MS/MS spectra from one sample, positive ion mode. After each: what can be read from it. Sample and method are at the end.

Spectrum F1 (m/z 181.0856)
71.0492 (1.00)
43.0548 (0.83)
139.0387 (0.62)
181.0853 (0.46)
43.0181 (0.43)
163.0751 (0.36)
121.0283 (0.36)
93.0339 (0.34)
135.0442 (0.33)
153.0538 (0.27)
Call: Ion C10H13O3+, likely [M+H]+ of C10H12O3; structure open.
Peaks:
- m/z 43.0181 C2H3O+
- m/z 43.0548 C3H7+
- m/z 71.0492 C4H7O+
- m/z 93.0339 C6H5O+
- m/z 121.0283 C7H5O2+
- m/z 135.0442 C8H7O2+
- m/z 139.0387 C7H7O3+
- m/z 153.0538 C8H9O3+
- m/z 163.0751 C10H11O2+
- m/z 181.0853 C10H13O3+ precursor

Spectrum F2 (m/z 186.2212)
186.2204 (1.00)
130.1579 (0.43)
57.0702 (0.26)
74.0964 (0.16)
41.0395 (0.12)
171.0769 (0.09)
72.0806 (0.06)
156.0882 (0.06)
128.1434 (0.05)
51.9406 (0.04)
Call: Composition C12H28N+; not identified further. Likely class: Organonitrogen compounds.
Peaks:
- m/z 41.0395 C3H5+
- m/z 57.0702 C4H9+
- m/z 72.0806 C4H10N+
- m/z 74.0964 C4H12N+
- m/z 128.1434 C8H18N+
- m/z 130.1579 C8H20N+
- m/z 186.2204 C12H28N+ precursor

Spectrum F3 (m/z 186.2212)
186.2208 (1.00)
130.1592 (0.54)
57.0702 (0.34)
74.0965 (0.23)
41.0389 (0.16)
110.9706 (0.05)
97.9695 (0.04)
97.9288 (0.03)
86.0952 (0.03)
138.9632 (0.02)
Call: Composition C12H28N+; not identified further. Likely class: Organonitrogen compounds.
Peaks:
- m/z 41.0389 C3H5+
- m/z 57.0702 C4H9+
- m/z 74.0965 C4H12N+
- m/z 86.0952 C5H12N+
- m/z 130.1592 C8H20N+
- m/z 186.2208 C12H28N+ precursor

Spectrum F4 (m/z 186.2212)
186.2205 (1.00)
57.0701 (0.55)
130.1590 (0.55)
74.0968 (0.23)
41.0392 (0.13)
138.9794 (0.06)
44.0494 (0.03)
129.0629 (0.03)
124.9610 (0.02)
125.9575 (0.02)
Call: Composition C12H28N+; not identified further. Likely class: Organonitrogen compounds.
Peaks:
- m/z 41.0392 C3H5+
- m/z 44.0494 C2H6N+
- m/z 57.0701 C4H9+
- m/z 74.0968 C4H12N+
- m/z 130.1590 C8H20N+
- m/z 186.2205 C12H28N+ precursor

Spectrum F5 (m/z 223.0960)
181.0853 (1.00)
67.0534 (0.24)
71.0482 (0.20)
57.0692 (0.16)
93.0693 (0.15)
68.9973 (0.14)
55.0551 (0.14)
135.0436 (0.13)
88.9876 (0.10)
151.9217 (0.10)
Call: Composition C12H15O4+; not identified further.
Peaks:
- m/z 55.0551 C4H7+
- m/z 57.0692 C4H9+
- m/z 67.0534 C5H7+
- m/z 68.9973 C3HO2+
- m/z 71.0482 C4H7O+
- m/z 88.9876 C2HO4+
- m/z 93.0693 C7H9+
- m/z 135.0436 C8H7O2+
- m/z 181.0853 C10H13O3+
Chance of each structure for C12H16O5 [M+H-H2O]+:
- CMPF, CCCc1oc(CCC(=O)O)c(C(=O)O)c1C 30%
- other 70%

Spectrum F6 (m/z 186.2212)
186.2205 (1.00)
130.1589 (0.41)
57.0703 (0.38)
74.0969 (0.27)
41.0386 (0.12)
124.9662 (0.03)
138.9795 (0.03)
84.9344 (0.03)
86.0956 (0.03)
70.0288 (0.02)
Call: Composition C12H28N+; not identified further. Likely class: Organonitrogen compounds.
Peaks:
- m/z 41.0386 C3H5+
- m/z 57.0703 C4H9+
- m/z 74.0969 C4H12N+
- m/z 86.0956 C5H12N+
- m/z 130.1589 C8H20N+
- m/z 186.2205 C12H28N+ precursor

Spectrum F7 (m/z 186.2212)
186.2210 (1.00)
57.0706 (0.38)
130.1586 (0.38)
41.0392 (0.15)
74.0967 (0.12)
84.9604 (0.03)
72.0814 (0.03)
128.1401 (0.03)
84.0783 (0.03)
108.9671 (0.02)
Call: Composition C12H28N+; not identified further. Likely class: Organonitrogen compounds.
Peaks:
- m/z 41.0392 C3H5+
- m/z 57.0706 C4H9+
- m/z 72.0814 C4H10N+
- m/z 74.0967 C4H12N+
- m/z 130.1586 C8H20N+
- m/z 186.2210 C12H28N+ precursor

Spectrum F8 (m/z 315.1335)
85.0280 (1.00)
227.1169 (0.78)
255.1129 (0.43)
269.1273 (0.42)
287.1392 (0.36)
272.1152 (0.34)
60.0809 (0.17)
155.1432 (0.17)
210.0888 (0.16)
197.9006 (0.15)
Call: Ion C17H19N2O4+, likely [M+H]+ of C17H18N2O4; structure open.
Peaks:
- m/z 60.0809 C3H10N+
- m/z 85.0280 C4H5O2+
- m/z 210.0888 C11H14O4+•
- m/z 227.1169 C14H15N2O+
- m/z 255.1129 C15H15N2O2+
- m/z 269.1273 C16H17N2O2+
- m/z 272.1152 C15H16N2O3+•
- m/z 287.1392 C16H19N2O3+
Chance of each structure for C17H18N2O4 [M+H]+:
- C=CC1=C(C)C(=O)NC1=Cc1[nH]c(C=O)c(CCC(=O)O)c1C 8%
- C=CC1=C(C)C(=Cc2[nH]c(C=O)c(CCC(=O)O)c2C)NC1=O 4%
- other 88%

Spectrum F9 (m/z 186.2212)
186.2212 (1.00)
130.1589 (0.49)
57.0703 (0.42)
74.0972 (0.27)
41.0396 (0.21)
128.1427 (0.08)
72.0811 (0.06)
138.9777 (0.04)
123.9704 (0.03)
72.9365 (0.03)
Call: Composition C12H28N+; not identified further. Likely class: Organonitrogen compounds.
Peaks:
- m/z 57.0703 C4H9+
- m/z 72.0811 C4H10N+
- m/z 74.0972 C4H12N+
- m/z 128.1427 C8H18N+
- m/z 130.1589 C8H20N+
- m/z 186.2212 C12H28N+ precursor

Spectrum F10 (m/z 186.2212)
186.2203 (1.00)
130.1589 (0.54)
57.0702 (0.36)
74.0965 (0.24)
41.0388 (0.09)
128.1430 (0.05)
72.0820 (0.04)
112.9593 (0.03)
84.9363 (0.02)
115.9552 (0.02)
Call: Composition C12H28N+; not identified further. Likely class: Organonitrogen compounds.
Peaks:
- m/z 41.0388 C3H5+
- m/z 57.0702 C4H9+
- m/z 74.0965 C4H12N+
- m/z 128.1430 C8H18N+
- m/z 130.1589 C8H20N+
- m/z 186.2203 C12H28N+ precursor

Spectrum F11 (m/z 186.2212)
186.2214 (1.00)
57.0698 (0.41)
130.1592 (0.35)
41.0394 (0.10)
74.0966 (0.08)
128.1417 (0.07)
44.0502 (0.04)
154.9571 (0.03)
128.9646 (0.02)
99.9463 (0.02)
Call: Composition C12H28N+; not identified further. Likely class: Organonitrogen compounds.
Peaks:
- m/z 41.0394 C3H5+
- m/z 44.0502 C2H6N+
- m/z 57.0698 C4H9+
- m/z 74.0966 C4H12N+
- m/z 130.1592 C8H20N+
- m/z 186.2214 C12H28N+ precursor

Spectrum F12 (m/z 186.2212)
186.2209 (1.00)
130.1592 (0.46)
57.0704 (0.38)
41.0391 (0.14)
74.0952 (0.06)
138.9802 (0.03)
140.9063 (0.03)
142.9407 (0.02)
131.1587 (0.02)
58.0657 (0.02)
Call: Composition C12H28N+; not identified further. Likely class: Organonitrogen compounds.
Peaks:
- m/z 41.0391 C3H5+
- m/z 57.0704 C4H9+
- m/z 74.0952 C4H12N+
- m/z 130.1592 C8H20N+
- m/z 186.2209 C12H28N+ precursor

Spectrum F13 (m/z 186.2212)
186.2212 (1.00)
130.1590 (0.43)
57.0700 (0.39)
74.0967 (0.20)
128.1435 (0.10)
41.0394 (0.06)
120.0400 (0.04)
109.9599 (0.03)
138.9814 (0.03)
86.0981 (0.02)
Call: Composition C12H28N+; not identified further. Likely class: Organonitrogen compounds.
Peaks:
- m/z 41.0394 C3H5+
- m/z 57.0700 C4H9+
- m/z 74.0967 C4H12N+
- m/z 128.1435 C8H18N+
- m/z 130.1590 C8H20N+
- m/z 186.2212 C12H28N+ precursor

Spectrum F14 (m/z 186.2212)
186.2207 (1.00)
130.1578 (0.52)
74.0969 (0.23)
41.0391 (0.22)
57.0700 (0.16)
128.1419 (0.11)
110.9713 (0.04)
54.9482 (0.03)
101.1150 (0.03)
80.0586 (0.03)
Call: Composition C12H28N+; not identified further. Likely class: Organonitrogen compounds.
Peaks:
- m/z 41.0391 C3H5+
- m/z 57.0700 C4H9+
- m/z 74.0969 C4H12N+
- m/z 130.1578 C8H20N+
- m/z 186.2207 C12H28N+ precursor

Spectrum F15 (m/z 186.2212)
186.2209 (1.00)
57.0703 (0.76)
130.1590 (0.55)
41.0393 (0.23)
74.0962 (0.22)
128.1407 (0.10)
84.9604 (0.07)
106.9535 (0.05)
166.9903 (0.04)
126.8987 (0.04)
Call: Composition C12H28N+; not identified further. Likely class: Organonitrogen compounds.
Peaks:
- m/z 41.0393 C3H5+
- m/z 57.0703 C4H9+
- m/z 74.0962 C4H12N+
- m/z 130.1590 C8H20N+
- m/z 186.2209 C12H28N+ precursor

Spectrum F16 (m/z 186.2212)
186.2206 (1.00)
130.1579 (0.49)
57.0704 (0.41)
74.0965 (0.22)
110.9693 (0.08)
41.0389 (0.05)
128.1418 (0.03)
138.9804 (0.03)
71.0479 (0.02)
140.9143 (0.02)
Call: Composition C12H28N+; not identified further. Likely class: Organonitrogen compounds.
Peaks:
- m/z 41.0389 C3H5+
- m/z 57.0704 C4H9+
- m/z 74.0965 C4H12N+
- m/z 130.1579 C8H20N+
- m/z 186.2206 C12H28N+ precursor

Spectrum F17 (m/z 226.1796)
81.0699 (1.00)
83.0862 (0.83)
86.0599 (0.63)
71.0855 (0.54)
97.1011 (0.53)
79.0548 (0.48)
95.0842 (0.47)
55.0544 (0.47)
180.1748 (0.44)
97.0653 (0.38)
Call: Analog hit: FA 13:1;O2 | [M+H-H2O]+ | delta -0.9840 | +HN -O. 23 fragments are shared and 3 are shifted. Ion formula C13H24NO2+. Treat the relationship as a lead only.
Peaks:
- m/z 55.0544 C4H7+
- m/z 71.0855 C5H11+
- m/z 79.0548 C6H7+
- m/z 81.0699 C6H9+
- m/z 83.0862 C6H11+
- m/z 97.0653 C6H9O+
- m/z 97.1011 C7H13+
- m/z 180.1748 C12H22N+

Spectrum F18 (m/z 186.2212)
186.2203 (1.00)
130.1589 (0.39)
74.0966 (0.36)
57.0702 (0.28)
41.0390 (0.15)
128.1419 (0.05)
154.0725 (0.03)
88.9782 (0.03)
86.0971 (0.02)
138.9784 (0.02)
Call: Composition C12H28N+; not identified further. Likely class: Organonitrogen compounds.
Peaks:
- m/z 41.0390 C3H5+
- m/z 57.0702 C4H9+
- m/z 74.0966 C4H12N+
- m/z 86.0971 C5H12N+
- m/z 130.1589 C8H20N+
- m/z 186.2203 C12H28N+ precursor

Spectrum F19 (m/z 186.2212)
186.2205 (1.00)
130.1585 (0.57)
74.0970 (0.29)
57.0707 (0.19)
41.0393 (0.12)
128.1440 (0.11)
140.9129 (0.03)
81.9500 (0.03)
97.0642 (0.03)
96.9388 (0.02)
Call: Composition C12H28N+; not identified further. Likely class: Organonitrogen compounds.
Peaks:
- m/z 41.0393 C3H5+
- m/z 57.0707 C4H9+
- m/z 74.0970 C4H12N+
- m/z 128.1440 C8H18N+
- m/z 130.1585 C8H20N+
- m/z 186.2205 C12H28N+ precursor

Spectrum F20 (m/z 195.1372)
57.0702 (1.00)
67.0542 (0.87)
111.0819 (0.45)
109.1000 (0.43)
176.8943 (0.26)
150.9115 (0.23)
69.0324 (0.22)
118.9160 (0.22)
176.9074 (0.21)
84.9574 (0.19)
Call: Composition C12H19O2+; not identified further.
Peaks:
- m/z 57.0702 C4H9+
- m/z 67.0542 C5H7+
- m/z 69.0324 C4H5O+
- m/z 109.1000 C8H13+

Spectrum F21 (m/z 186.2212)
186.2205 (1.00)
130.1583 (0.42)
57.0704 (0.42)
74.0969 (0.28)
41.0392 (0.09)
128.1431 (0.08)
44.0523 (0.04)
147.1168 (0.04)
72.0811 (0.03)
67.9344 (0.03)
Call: Composition C12H28N+; not identified further. Likely class: Organonitrogen compounds.
Peaks:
- m/z 41.0392 C3H5+
- m/z 57.0704 C4H9+
- m/z 72.0811 C4H10N+
- m/z 74.0969 C4H12N+
- m/z 128.1431 C8H18N+
- m/z 130.1583 C8H20N+
- m/z 186.2205 C12H28N+ precursor

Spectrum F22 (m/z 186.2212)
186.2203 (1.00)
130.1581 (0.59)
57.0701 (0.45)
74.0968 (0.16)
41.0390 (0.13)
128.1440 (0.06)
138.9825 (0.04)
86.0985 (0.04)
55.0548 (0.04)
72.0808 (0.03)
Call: Composition C12H28N+; not identified further. Likely class: Organonitrogen compounds.
Peaks:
- m/z 41.0390 C3H5+
- m/z 55.0548 C4H7+
- m/z 57.0701 C4H9+
- m/z 72.0808 C4H10N+
- m/z 74.0968 C4H12N+
- m/z 128.1440 C8H18N+
- m/z 130.1581 C8H20N+
- m/z 186.2203 C12H28N+ precursor

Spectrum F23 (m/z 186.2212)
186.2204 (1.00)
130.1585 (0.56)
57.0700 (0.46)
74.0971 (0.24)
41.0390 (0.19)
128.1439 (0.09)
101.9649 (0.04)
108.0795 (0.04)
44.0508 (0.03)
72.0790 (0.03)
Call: Composition C12H28N+; not identified further. Likely class: Organonitrogen compounds.
Peaks:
- m/z 41.0390 C3H5+
- m/z 57.0700 C4H9+
- m/z 74.0971 C4H12N+
- m/z 128.1439 C8H18N+
- m/z 130.1585 C8H20N+
- m/z 186.2204 C12H28N+ precursor

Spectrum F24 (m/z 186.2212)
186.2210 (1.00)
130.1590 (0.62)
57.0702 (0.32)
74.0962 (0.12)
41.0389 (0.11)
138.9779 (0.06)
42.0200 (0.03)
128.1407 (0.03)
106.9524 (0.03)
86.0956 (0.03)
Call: Composition C12H28N+; not identified further. Likely class: Organonitrogen compounds.
Peaks:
- m/z 41.0389 C3H5+
- m/z 57.0702 C4H9+
- m/z 74.0962 C4H12N+
- m/z 86.0956 C5H12N+
- m/z 130.1590 C8H20N+
- m/z 186.2210 C12H28N+ precursor

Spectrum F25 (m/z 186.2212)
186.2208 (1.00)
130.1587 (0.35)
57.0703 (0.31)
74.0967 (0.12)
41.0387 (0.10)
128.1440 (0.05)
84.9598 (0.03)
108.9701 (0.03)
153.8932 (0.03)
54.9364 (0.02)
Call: Composition C12H28N+; not identified further. Likely class: Organonitrogen compounds.
Peaks:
- m/z 41.0387 C3H5+
- m/z 57.0703 C4H9+
- m/z 74.0967 C4H12N+
- m/z 128.1440 C8H18N+
- m/z 130.1587 C8H20N+
- m/z 186.2208 C12H28N+ precursor

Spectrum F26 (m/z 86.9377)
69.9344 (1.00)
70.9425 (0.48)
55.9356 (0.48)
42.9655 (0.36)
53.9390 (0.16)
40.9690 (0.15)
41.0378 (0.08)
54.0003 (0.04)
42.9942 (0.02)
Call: Not annotated.

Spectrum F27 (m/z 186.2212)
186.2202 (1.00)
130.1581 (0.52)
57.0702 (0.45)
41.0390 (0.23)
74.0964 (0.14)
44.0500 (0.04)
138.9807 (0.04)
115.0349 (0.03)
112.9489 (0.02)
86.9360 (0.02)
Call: Composition C12H28N+; not identified further. Likely class: Organonitrogen compounds.
Peaks:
- m/z 41.0390 C3H5+
- m/z 44.0500 C2H6N+
- m/z 57.0702 C4H9+
- m/z 74.0964 C4H12N+
- m/z 130.1581 C8H20N+
- m/z 186.2202 C12H28N+ precursor

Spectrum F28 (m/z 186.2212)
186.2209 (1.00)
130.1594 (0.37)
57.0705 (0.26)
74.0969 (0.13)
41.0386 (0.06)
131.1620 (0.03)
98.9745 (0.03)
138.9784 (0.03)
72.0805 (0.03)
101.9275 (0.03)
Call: Composition C12H28N+; not identified further. Likely class: Organonitrogen compounds.
Peaks:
- m/z 41.0386 C3H5+
- m/z 57.0705 C4H9+
- m/z 72.0805 C4H10N+
- m/z 74.0969 C4H12N+
- m/z 130.1594 C8H20N+
- m/z 186.2209 C12H28N+ precursor

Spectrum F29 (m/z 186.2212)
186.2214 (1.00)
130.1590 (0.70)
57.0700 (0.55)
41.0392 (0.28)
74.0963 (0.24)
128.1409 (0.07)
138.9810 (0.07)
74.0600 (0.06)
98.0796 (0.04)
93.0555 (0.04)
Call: Composition C12H28N+; not identified further. Likely class: Organonitrogen compounds.
Peaks:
- m/z 41.0392 C3H5+
- m/z 57.0700 C4H9+
- m/z 74.0963 C4H12N+
- m/z 130.1590 C8H20N+
- m/z 186.2214 C12H28N+ precursor

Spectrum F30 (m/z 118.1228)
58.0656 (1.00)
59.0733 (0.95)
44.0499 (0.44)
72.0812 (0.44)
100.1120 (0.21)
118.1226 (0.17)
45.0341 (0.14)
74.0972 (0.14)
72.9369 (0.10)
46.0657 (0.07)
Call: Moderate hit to N,N-Diethylethanolamine, CCN(CC)CCO; C6H15NO as [M+H]+. The formula is firmer than the structure. Compound class: Organic nitrogen compounds > Organonitrogen compounds.
Peaks:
- m/z 44.0499 C2H6N+
- m/z 45.0341 C2H5O+
- m/z 46.0657 C2H8N+
- m/z 58.0656 C3H8N+
- m/z 72.0812 C4H10N+
- m/z 74.0972 C4H12N+
- m/z 100.1120 C6H14N+
- m/z 118.1226 C6H16NO+ precursor

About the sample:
Sample origin: Homo sapiens
MS platform: 6545 Q-TOF LC/MS
Study: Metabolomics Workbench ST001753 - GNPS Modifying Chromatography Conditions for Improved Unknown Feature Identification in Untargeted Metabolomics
Keywords: GNPS
